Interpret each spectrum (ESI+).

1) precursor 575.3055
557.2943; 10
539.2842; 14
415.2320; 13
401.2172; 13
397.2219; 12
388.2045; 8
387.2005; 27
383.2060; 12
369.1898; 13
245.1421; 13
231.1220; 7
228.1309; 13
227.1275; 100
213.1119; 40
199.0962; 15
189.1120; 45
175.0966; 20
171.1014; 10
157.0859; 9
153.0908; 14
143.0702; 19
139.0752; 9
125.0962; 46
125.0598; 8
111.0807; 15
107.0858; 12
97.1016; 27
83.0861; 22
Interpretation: The ion is C28H47O12+. (p = 1.00). RT 277 s.
Assigned peaks: 557.2943 C28H45O11+ | 539.2842 C28H43O10+ | 415.2320 C21H35O8+ | 401.2172 C20H33O8+ | 397.2219 C21H33O7+ | 387.2005 C19H31O8+ | 383.2060 C20H31O7+ | 369.1898 C19H29O7+ | 231.1220 C11H19O5+ | 227.1275 C12H19O4+ | 213.1119 C11H17O4+ | 199.0962 C10H15O4+ | 189.1120 C9H17O4+ | 175.0966 C8H15O4+ | 171.1014 C9H15O3+ | 157.0859 C8H13O3+ | 153.0908 C9H13O2+ | 143.0702 C7H11O3+ | 139.0752 C8H11O2+ | 125.0598 C7H9O2+ | 111.0807 C7H11O+ | 107.0858 C8H11+ | 97.1016 C7H13+ | 83.0861 C6H11+

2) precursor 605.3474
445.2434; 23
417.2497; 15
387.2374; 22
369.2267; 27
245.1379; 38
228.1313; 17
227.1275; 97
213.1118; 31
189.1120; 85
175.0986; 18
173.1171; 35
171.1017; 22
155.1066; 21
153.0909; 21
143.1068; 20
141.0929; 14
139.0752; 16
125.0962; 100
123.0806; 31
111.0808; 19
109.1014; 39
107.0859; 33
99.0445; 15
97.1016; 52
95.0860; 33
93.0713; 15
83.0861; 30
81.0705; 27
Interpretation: Level 4: C37H48O7 | [M+H]+. RT 277 s.
Assigned peaks: 387.2374 C20H35O7+ | 369.2267 C20H33O6+ | 245.1379 C12H21O5+ | 227.1275 C12H19O4+ | 213.1118 C11H17O4+ | 189.1120 C9H17O4+ | 173.1171 C9H17O3+ | 171.1017 C9H15O3+ | 155.1066 C9H15O2+ | 153.0909 C9H13O2+ | 143.1068 C8H15O2+ | 139.0752 C8H11O2+ | 111.0808 C7H11O+ | 109.1014 C8H13+ | 107.0859 C8H11+ | 99.0445 C5H7O2+ | 97.1016 C7H13+ | 95.0860 C7H11+ | 83.0861 C6H11+ | 81.0705 C6H9+

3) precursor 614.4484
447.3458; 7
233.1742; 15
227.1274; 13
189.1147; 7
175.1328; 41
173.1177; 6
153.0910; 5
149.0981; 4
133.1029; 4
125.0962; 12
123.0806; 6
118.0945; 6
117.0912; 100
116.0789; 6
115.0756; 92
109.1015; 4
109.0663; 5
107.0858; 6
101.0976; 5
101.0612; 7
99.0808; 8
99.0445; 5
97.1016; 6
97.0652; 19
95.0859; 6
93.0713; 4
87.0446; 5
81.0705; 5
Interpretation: C30H64NO11+; most likely C30H60O11 as [M+NH4]+. No structure assigned. (p = 0.91). RT 280 s.
Assigned peaks: 233.1742 C12H25O4+ | 227.1274 C12H19O4+ | 175.1328 C9H19O3+ | 173.1177 C9H17O3+ | 153.0910 C9H13O2+ | 117.0912 C6H13O2+ | 115.0756 C6H11O2+ | 109.1015 C8H13+ | 107.0858 C8H11+ | 99.0808 C6H11O+ | 99.0445 C5H7O2+ | 97.1016 C7H13+ | 97.0652 C6H9O+ | 95.0859 C7H11+ | 87.0446 C4H7O2+ | 81.0705 C6H9+
Chance of each structure for C30H60O11 [M+NH4]+: CC(O)COC(C)COC(C)COC(C)COC(C)COC(C)COC(C)COC(C)COC(C)COCC1CO1 (in silico): 14% | CC(CO)OCC(C)OCC(C)OCC(C)OCC(C)OCC(C)OCC(C)OCC(C)OCC(C)OCC1CO1 (in silico): 3% | something else: 83%

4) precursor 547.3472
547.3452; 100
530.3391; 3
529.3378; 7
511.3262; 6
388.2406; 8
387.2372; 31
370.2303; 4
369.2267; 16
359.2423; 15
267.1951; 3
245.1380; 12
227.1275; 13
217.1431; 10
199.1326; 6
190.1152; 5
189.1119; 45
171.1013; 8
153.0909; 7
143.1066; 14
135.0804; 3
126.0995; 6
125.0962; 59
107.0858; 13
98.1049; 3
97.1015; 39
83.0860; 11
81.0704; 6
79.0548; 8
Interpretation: C28H51O10+; most likely C28H50O10 as [M+H]+. No structure assigned. (p = 0.85). RT 283 s.
Assigned peaks: 547.3452 C28H51O10+ precursor | 529.3378 C28H49O9+ | 511.3262 C28H47O8+ | 387.2372 C20H35O7+ | 369.2267 C20H33O6+ | 359.2423 C19H35O6+ | 267.1951 C16H27O3+ | 245.1380 C12H21O5+ | 227.1275 C12H19O4+ | 217.1431 C11H21O4+ | 199.1326 C11H19O3+ | 189.1119 C9H17O4+ | 171.1013 C9H15O3+ | 153.0909 C9H13O2+ | 143.1066 C8H15O2+ | 107.0858 C8H11+ | 97.1015 C7H13+ | 83.0860 C6H11+ | 81.0704 C6H9+ | 79.0548 C6H7+

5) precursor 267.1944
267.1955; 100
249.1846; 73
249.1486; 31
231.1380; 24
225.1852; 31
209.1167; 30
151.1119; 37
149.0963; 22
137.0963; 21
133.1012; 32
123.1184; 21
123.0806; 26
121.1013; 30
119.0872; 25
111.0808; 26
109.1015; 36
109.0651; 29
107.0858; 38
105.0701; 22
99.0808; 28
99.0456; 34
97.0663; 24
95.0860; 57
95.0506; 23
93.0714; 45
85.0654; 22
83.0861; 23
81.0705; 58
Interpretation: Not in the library, but it fragments like a known compound (CC1=C(CCC(C)CC(=O)O)C2(C)CCCC(C)(C)C2C(=O)C1) offset by -54.0470 = -C4H6. That gives C16H26O3 ([M+H]+). The scaffold is a hypothesis. RT 285 s.
Assigned peaks: 267.1955 C16H27O3+ precursor | 249.1846 C16H25O2+ | 151.1119 C10H15O+ | 137.0963 C9H13O+ | 133.1012 C10H13+ | 111.0808 C7H11O+ | 109.1015 C8H13+ | 109.0651 C7H9O+ | 107.0858 C8H11+ | 105.0701 C8H9+ | 95.0860 C7H11+ | 85.0654 C5H9O+ | 83.0861 C6H11+ | 81.0705 C6H9+

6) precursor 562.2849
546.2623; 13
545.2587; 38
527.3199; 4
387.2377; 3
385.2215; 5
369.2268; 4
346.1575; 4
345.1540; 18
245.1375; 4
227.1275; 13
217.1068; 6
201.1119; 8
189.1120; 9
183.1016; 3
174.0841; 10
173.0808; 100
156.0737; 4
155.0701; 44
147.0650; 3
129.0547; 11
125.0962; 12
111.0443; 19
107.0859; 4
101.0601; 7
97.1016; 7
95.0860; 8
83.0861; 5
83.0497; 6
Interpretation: C26H44NO12+; most likely C26H40O12 as [M+NH4]+. No structure assigned. (p = 0.77). RT 294 s.
Assigned peaks: 545.2587 C26H41O12+ | 385.2215 C20H33O7+ | 369.2268 C20H33O6+ | 345.1540 C16H25O8+ | 227.1275 C12H19O4+ | 217.1068 C10H17O5+ | 201.1119 C10H17O4+ | 189.1120 C9H17O4+ | 173.0808 C8H13O4+ | 155.0701 C8H11O3+ | 129.0547 C6H9O3+ | 111.0443 C6H7O2+ | 101.0601 C5H9O2+ | 97.1016 C7H13+ | 95.0860 C7H11+ | 83.0861 C6H11+ | 83.0497 C5H7O+

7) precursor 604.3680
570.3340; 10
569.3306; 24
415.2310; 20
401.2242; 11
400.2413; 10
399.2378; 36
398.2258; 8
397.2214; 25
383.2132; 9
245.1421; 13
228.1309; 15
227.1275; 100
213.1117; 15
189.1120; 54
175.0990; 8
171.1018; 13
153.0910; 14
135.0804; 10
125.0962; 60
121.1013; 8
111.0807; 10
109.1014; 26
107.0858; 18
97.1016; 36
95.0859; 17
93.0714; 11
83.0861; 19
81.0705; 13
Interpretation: C30H54NO11+; most likely C30H50O11 as [M+NH4]+. No structure assigned. (p = 0.96). RT 301 s.
Assigned peaks: 569.3306 C30H49O10+ | 399.2378 C21H35O7+ | 397.2214 C21H33O7+ | 227.1275 C12H19O4+ | 213.1117 C11H17O4+ | 189.1120 C9H17O4+ | 171.1018 C9H15O3+ | 153.0910 C9H13O2+ | 111.0807 C7H11O+ | 109.1014 C8H13+ | 107.0858 C8H11+ | 97.1016 C7H13+ | 95.0859 C7H11+ | 83.0861 C6H11+ | 81.0705 C6H9+

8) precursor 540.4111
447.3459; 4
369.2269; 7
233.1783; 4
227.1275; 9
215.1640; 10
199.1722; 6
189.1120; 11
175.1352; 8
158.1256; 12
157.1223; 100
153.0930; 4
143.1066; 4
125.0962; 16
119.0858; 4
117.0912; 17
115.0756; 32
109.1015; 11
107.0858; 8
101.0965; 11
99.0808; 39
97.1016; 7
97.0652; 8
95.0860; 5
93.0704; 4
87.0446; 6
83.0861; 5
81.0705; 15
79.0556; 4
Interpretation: C27H58NO9+; most likely C27H54O9 as [M+NH4]+. No structure assigned. (p = 0.92). RT 305 s.
Assigned peaks: 227.1275 C12H19O4+ | 215.1640 C12H23O3+ | 189.1120 C9H17O4+ | 157.1223 C9H17O2+ | 117.0912 C6H13O2+ | 115.0756 C6H11O2+ | 109.1015 C8H13+ | 107.0858 C8H11+ | 101.0965 C6H13O+ | 99.0808 C6H11O+ | 97.1016 C7H13+ | 97.0652 C6H9O+ | 95.0860 C7H11+ | 93.0704 C7H9+ | 87.0446 C4H7O2+ | 83.0861 C6H11+ | 81.0705 C6H9+
Chance of each structure for C27H54O9 [M+NH4]+: C=CCOCC(C)OCC(C)OCC(C)OCC(C)OCC(C)OCC(C)OCC(C)OCC(C)O (in silico): 20% | something else: 80%

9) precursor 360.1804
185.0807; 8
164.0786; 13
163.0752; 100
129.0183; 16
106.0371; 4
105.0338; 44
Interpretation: The ion is C20H26NO5+. (p = 0.92). RT 324 s.
Assigned peaks: 185.0807 C9H13O4+ | 163.0752 C10H11O2+ | 129.0183 C5H5O4+ | 105.0338 C7H5O+

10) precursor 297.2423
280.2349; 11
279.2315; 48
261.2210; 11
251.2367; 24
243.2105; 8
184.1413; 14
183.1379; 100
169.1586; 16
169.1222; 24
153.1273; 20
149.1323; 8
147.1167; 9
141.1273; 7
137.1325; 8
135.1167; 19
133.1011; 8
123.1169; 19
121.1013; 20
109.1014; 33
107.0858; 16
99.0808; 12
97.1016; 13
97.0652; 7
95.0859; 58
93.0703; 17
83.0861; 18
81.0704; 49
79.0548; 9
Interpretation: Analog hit: FA 18:2 | [M+H-H2O]+ | delta +34.0055 | +H2O2. That gives C18H33O3+. The formula is firmer than the structure. RT 326 s.
Assigned peaks: 279.2315 C18H31O2+ | 183.1379 C11H19O2+ | 169.1222 C10H17O2+ | 149.1323 C11H17+ | 147.1167 C11H15+ | 141.1273 C9H17O+ | 137.1325 C10H17+ | 135.1167 C10H15+ | 133.1011 C10H13+ | 123.1169 C9H15+ | 109.1014 C8H13+ | 107.0858 C8H11+ | 99.0808 C6H11O+ | 97.1016 C7H13+ | 97.0652 C6H9O+ | 95.0859 C7H11+ | 93.0703 C7H9+ | 83.0861 C6H11+ | 81.0704 C6H9+ | 79.0548 C6H7+

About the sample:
Listed for the study as a whole: Homo sapiens, environmental samples
Mass spectrometer: Orbitrap (Q-Exactive)
Study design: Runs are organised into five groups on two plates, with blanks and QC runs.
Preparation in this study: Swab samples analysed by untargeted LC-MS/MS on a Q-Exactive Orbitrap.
Sample metadata: material: swab
